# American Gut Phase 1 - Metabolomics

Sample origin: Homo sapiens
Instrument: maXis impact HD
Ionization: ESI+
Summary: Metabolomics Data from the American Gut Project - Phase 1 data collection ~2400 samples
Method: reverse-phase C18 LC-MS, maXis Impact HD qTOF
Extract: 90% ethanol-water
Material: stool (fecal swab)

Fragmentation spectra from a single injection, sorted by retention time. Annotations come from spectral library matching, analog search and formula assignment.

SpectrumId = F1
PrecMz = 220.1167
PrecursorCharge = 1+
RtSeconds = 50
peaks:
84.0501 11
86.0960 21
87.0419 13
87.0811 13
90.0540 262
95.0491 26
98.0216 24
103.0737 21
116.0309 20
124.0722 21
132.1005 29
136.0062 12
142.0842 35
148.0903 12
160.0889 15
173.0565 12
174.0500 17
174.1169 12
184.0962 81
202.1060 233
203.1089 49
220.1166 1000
[M+H]+ of C9H17NO5. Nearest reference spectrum pantothenic acid, C(CC(=O)O)NC(=O)C(O)C(C)(C)CO; the fit is partial, so an isomer is as likely. (Organic oxygen compounds > Organooxygen compounds).
Assigned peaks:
m/z 90.0540 C3H8NO2+ loss of C6H10O3
m/z 95.0491 C6H7O+ loss of C3H11NO4
m/z 103.0737 C5H11O2+ loss of C4H7NO3
m/z 142.0842 C7H12NO2+ loss of C2H6O3
m/z 184.0962 C9H14NO3+ loss of 2 H2O
m/z 202.1060 C9H16NO4+ loss of H2O
m/z 220.1166 C9H18NO5+ (precursor)

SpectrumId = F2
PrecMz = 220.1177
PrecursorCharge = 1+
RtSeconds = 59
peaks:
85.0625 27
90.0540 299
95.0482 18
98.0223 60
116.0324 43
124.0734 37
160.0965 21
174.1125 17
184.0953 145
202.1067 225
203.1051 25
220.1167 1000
C9H17NO5, seen as [M+H]+. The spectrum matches pantothenic acid, CC(C)(CO)C(O)C(=O)NCCC(=O)O (MSI level 2). (Organic oxygen compounds > Organooxygen compounds).
Assigned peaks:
m/z 90.0540 C3H8NO2+ loss of C6H10O3
m/z 95.0482 C6H7O+ loss of C3H11NO4
m/z 98.0223 C4H4NO2+ loss of C5H14O3
m/z 116.0324 C4H6NO3+ (*C(=O)NCCC(=O)O)
m/z 160.0965 C7H14NO3+ (*CNC(=O)C(O)C(C)(C)CO)
m/z 184.0953 C9H14NO3+ loss of 2 H2O
m/z 202.1067 C9H16NO4+ loss of H2O
m/z 220.1167 C9H18NO5+ (precursor)

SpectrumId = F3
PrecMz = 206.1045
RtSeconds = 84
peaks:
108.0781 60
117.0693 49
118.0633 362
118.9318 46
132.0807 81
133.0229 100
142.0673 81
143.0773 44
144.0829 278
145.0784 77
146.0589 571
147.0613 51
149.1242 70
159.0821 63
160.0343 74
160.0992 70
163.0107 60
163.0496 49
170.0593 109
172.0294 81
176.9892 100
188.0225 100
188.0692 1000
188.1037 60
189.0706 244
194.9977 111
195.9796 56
Not annotated.

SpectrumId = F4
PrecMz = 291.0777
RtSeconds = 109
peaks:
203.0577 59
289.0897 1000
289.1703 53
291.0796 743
Unassigned.

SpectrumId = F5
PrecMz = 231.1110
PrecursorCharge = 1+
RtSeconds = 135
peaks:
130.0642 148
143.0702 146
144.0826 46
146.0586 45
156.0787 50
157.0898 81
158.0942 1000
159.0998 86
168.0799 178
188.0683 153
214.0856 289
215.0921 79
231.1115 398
[M+H]+ of C13H14N2O2. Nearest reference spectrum Tetrahydroharman-3-carboxylic acid, CC1NC(C(=O)O)Cc2c1[nH]c1ccccc21; the fit is partial, so an isomer is as likely. Compound class: Alkaloids and derivatives > Harmala alkaloids.
Assigned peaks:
m/z 130.0642 C9H8N+ loss of C4H7NO2
m/z 146.0586 C9H8NO+ loss of C4H7NO
m/z 156.0787 C11H10N+ loss of C2H5NO2
m/z 158.0942 C11H12N+ loss of C2H3NO2
m/z 168.0799 C12H10N+ loss of CH5NO2
m/z 188.0683 C11H10NO2+ loss of C2H5N
m/z 214.0856 C13H12NO2+ loss of NH3
m/z 231.1115 C13H15N2O2+ (precursor)

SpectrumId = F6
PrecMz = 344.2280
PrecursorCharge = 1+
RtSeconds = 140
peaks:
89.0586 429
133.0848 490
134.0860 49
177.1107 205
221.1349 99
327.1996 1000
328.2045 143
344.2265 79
Best structure, with high confidence: heptaethylene glycol, OCCOCCOCCOCCOCCOCCOCCO (C14H30O8, [M+NH4]+). Likely class: Organooxygen compounds.
Candidates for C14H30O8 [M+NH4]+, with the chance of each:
heptaethylene glycol, OCCOCCOCCOCCOCCOCCOCCO (97%)
other (3%)
Assigned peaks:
m/z 89.0586 C4H9O2+ (*CCOCCO)
m/z 133.0848 C6H13O3+ (*CCOCCOCCO)
m/z 177.1107 C8H17O4+ (*CCOCCOCCOCCO)
m/z 327.1996 C14H31O8+ loss of NH3
m/z 344.2265 C14H34NO8+ (precursor)

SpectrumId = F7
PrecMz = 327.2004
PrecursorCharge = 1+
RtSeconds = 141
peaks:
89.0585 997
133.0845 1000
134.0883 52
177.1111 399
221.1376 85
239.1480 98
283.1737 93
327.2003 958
Ion formula C14H31O8+; adduct and structure open. Likely class: Organooxygen compounds.
Assigned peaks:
m/z 89.0585 C4H9O2+
m/z 133.0845 C6H13O3+ loss of C8H18O5
m/z 177.1111 C8H17O4+ loss of C6H14O4
m/z 221.1376 C10H21O5+ loss of C4H10O3
m/z 239.1480 C10H23O6+ loss of C4H8O2
m/z 283.1737 C12H27O7+ loss of C2H4O
m/z 327.2003 C14H31O8+ (precursor)

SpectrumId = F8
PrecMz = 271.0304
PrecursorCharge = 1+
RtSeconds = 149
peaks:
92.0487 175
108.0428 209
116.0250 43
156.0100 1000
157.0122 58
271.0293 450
C9H10N4O2S2, seen as [M+H]+. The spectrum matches sulfamethizole, Cc1nnc(NS(=O)(=O)c2ccc(N)cc2)s1 (MSI level 2). Compound class: Benzenoids > Benzene and substituted derivatives.
Assigned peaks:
m/z 92.0487 C6H6N+ (*c1ccc(N)cc1)
m/z 108.0428 C6H6NO+ loss of C3H5N3OS2
m/z 156.0100 C6H6NO2S+ (*S(=O)(=O)c1ccc(N)cc1)
m/z 271.0293 C9H11N4O2S2+ (precursor)

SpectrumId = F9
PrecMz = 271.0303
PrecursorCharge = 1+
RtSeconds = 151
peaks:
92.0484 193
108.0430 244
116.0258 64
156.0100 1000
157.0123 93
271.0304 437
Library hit: sulfamethizole; C9H10N4O2S2; [M+H]+; Cc1nnc(NS(=O)(=O)c2ccc(N)cc2)s1. Belongs to Benzene and substituted derivatives.
Assigned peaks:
m/z 92.0484 C6H6N+ (*c1ccc(N)cc1)
m/z 108.0430 C6H6NO+ loss of C3H5N3OS2
m/z 116.0258 C3H6N3S+ loss of C6H5NO2S
m/z 156.0100 C6H6NO2S+ (*S(=O)(=O)c1ccc(N)cc1)
m/z 271.0304 C9H11N4O2S2+ (precursor)

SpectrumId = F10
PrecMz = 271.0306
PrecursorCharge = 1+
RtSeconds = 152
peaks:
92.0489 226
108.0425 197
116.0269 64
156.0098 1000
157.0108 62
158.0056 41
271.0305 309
Neutral formula C9H10N4O2S2 ([M+H]+); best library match sulfamethizole, SMILES S(=O)(=O)(Nc1nnc(C)s1)c1ccc(N)cc1. Belongs to Benzene and substituted derivatives.
Assigned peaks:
m/z 92.0489 C6H6N+ (*c1ccc(N)cc1)
m/z 108.0425 C4H4N4+•
m/z 116.0269 C3H6N3S+ loss of C6H5NO2S
m/z 156.0098 C6H6NO2S+ (*S(=O)(=O)c1ccc(N)cc1)
m/z 271.0305 C9H11N4O2S2+ (precursor)

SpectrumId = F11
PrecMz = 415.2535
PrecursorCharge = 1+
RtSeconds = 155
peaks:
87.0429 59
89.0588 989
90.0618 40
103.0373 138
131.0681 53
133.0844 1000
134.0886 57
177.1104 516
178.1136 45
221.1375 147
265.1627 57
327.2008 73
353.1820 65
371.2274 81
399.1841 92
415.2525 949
[M+H]+, C18H38O10, OCCOCCOCCOCCOCCOCCOCCOCCOCCO, Nonaethylene glycol [level 2]. Compound class: Organic oxygen compounds / Organooxygen compounds.
Assigned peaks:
m/z 87.0429 C4H7O2+
m/z 89.0588 C4H9O2+ (*CCOCCO)
m/z 133.0844 C6H13O3+ (*CCOCCOCCO)
m/z 177.1104 C8H17O4+ (*CCOCCOCCOCCO)
m/z 221.1375 C10H21O5+ (*CCOCCOCCOCCOCCO)
m/z 265.1627 C12H25O6+ (*CCOCCOCCOCCOCCOCCO)
m/z 327.2008 C14H31O8+ (*OCCOCCOCCOCCOCCOCCOCCO)
m/z 415.2525 C18H39O10+ (precursor)

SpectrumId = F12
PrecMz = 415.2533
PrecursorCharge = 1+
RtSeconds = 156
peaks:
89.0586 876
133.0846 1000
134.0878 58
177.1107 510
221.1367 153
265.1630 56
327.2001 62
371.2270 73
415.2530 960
Putatively Nonaethylene glycol (C18H38O10, [M+H]+): OCCOCCOCCOCCOCCOCCOCCOCCOCCO. Class: Organic oxygen compounds / Organooxygen compounds.
Assigned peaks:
m/z 89.0586 C4H9O2+ (*CCOCCO)
m/z 133.0846 C6H13O3+ (*CCOCCOCCO)
m/z 177.1107 C8H17O4+ (*CCOCCOCCOCCO)
m/z 221.1367 C10H21O5+ (*CCOCCOCCOCCOCCO)
m/z 265.1630 C12H25O6+ (*CCOCCOCCOCCOCCOCCO)
m/z 327.2001 C14H31O8+ (*OCCOCCOCCOCCOCCOCCOCCO)
m/z 415.2530 C18H39O10+ (precursor)

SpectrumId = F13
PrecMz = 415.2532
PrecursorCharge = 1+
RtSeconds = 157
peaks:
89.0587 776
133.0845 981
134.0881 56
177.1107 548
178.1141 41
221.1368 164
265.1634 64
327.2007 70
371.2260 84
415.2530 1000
Putatively Nonaethylene glycol (C18H38O10, [M+H]+): OCCOCCOCCOCCOCCOCCOCCOCCOCCO. Compound class: Organooxygen compounds.
Assigned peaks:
m/z 89.0587 C4H9O2+ (*CCOCCO)
m/z 133.0845 C6H13O3+ (*CCOCCOCCO)
m/z 177.1107 C8H17O4+ (*CCOCCOCCOCCO)
m/z 221.1368 C10H21O5+ (*CCOCCOCCOCCOCCO)
m/z 265.1634 C12H25O6+ (*CCOCCOCCOCCOCCOCCO)
m/z 327.2007 C14H31O8+ (*OCCOCCOCCOCCOCCOCCOCCO)
m/z 371.2260 C16H35O9+ loss of C2H4O
m/z 415.2530 C18H39O10+ (precursor)

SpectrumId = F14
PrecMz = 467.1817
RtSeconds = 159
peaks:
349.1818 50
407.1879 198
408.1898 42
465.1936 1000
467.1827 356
No annotation.

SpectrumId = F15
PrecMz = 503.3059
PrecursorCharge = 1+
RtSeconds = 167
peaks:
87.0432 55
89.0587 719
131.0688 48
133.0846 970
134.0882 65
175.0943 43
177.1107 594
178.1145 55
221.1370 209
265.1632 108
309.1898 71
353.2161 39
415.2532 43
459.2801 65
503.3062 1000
Putatively undecaethylene glycol (C22H46O12, [M+H]+): OCCOCCOCCOCCOCCOCCOCCOCCOCCOCCOCCO Isomers are not excluded. (Organic oxygen compounds / Organooxygen compounds).
Assigned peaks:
m/z 87.0432 C4H7O2+
m/z 89.0587 C4H9O2+ (*CCOCCO)
m/z 131.0688 C6H11O3+
m/z 133.0846 C6H13O3+ (*CCOCCOCCO)
m/z 175.0943 C8H15O4+
m/z 177.1107 C8H17O4+ (*CCOCCOCCOCCO)
m/z 221.1370 C10H21O5+ (*CCOCCOCCOCCOCCO)
m/z 265.1632 C12H25O6+ (*CCOCCOCCOCCOCCOCCO)
m/z 503.3062 C22H47O12+ (precursor)

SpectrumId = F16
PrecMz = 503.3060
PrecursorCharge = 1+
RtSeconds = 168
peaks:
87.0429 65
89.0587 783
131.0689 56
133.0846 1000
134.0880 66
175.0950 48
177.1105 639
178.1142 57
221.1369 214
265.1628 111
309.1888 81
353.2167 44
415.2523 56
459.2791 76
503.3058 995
[M+H]+, C22H46O12, O(CCOCCO)CCOCCOCCOCCOCCOCCOCCOCCOCCO, undecaethylene glycol [level 2]. Belongs to Organic oxygen compounds > Organooxygen compounds.
Assigned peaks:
m/z 87.0429 C4H7O2+
m/z 89.0587 C4H9O2+ (*CCOCCO)
m/z 131.0689 C6H11O3+
m/z 133.0846 C6H13O3+ (*CCOCCOCCO)
m/z 175.0950 C8H15O4+
m/z 177.1105 C8H17O4+ (*CCOCCOCCOCCO)
m/z 221.1369 C10H21O5+ (*CCOCCOCCOCCOCCO)
m/z 265.1628 C12H25O6+ (*CCOCCOCCOCCOCCOCCO)
m/z 503.3058 C22H47O12+ (precursor)

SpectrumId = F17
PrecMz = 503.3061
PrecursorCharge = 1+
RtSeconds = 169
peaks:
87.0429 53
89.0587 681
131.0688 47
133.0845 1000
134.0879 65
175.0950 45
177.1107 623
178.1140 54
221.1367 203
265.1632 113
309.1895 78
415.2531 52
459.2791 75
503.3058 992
Level 2: undecaethylene glycol | C22H46O12 | [M+H]+ | OCCOCCOCCOCCOCCOCCOCCOCCOCCOCCOCCO Stereochemistry is not determined. Class: Organic oxygen compounds > Organooxygen compounds.
Assigned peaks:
m/z 87.0429 C4H7O2+
m/z 89.0587 C4H9O2+ (*CCOCCO)
m/z 131.0688 C6H11O3+
m/z 133.0845 C6H13O3+ (*CCOCCOCCO)
m/z 175.0950 C8H15O4+
m/z 177.1107 C8H17O4+ (*CCOCCOCCOCCO)
m/z 221.1367 C10H21O5+ (*CCOCCOCCOCCOCCO)
m/z 265.1632 C12H25O6+ (*CCOCCOCCOCCOCCOCCO)
m/z 503.3058 C22H47O12+ (precursor)

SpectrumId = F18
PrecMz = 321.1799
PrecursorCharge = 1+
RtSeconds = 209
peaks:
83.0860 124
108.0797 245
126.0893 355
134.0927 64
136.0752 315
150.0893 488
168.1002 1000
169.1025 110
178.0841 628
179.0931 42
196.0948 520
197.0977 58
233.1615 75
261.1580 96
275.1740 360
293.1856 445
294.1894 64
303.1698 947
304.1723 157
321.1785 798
Ion C17H25N2O4+, likely [M+H]+ of C17H24N2O4; structure open.
Assigned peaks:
m/z 108.0797 C7H10N+
m/z 136.0752 C8H10NO+ loss of C9H15NO3
m/z 150.0893 C9H12NO+ loss of C8H13NO3
m/z 168.1002 C9H14NO2+ loss of C8H11NO2
m/z 178.0841 C10H12NO2+ loss of C7H13NO2
m/z 196.0948 C10H14NO3+ loss of C7H11NO
m/z 261.1580 C15H21N2O2+ loss of C2H4O2
m/z 275.1740 C16H23N2O2+ loss of CH2O2
m/z 303.1698 C17H23N2O3+ loss of H2O
m/z 321.1785 C17H25N2O4+ (precursor)

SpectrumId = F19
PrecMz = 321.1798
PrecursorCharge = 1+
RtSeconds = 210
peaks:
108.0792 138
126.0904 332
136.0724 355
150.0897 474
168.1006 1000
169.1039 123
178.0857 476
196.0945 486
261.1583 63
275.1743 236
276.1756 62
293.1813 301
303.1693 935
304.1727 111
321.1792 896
Ion formula C17H25N2O4+; adduct and structure open.
Assigned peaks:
m/z 108.0792 C7H10N+
m/z 126.0904 C7H12NO+ loss of C10H13NO3
m/z 150.0897 C9H12NO+ loss of C8H13NO3
m/z 168.1006 C9H14NO2+ loss of C8H11NO2
m/z 178.0857 C10H12NO2+ loss of C7H13NO2
m/z 196.0945 C10H14NO3+ loss of C7H11NO
m/z 261.1583 C15H21N2O2+ loss of C2H4O2
m/z 275.1743 C16H23N2O2+ loss of CH2O2
m/z 303.1693 C17H23N2O3+ loss of H2O
m/z 321.1792 C17H25N2O4+ (precursor)

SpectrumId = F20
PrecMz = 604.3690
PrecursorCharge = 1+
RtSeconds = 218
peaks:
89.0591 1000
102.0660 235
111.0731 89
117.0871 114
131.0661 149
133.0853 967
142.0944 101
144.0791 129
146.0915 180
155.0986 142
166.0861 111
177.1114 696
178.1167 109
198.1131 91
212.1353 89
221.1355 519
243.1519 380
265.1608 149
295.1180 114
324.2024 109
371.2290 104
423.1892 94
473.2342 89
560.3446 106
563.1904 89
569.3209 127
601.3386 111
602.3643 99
Ion formula C30H54NO11+; adduct and structure open.
Assigned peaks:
m/z 89.0591 C4H9O2+
m/z 133.0853 C6H13O3+
m/z 144.0791 C10H10N+
m/z 177.1114 C8H17O4+
m/z 221.1355 C10H21O5+
m/z 265.1608 C12H25O6+
m/z 295.1180 C18H17NO3+•
m/z 371.2290 C19H33NO6+•
m/z 473.2342 C23H37O10+ loss of C7H17NO

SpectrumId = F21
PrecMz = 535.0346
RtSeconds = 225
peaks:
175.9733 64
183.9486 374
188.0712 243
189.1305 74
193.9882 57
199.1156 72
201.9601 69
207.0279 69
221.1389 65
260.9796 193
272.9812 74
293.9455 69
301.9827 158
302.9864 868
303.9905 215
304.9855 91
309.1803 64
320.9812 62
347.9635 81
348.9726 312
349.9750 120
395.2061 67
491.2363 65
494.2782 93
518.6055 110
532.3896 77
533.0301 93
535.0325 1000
Unassigned.

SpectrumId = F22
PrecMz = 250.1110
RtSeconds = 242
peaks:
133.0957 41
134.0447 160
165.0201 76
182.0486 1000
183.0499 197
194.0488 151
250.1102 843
Not annotated.
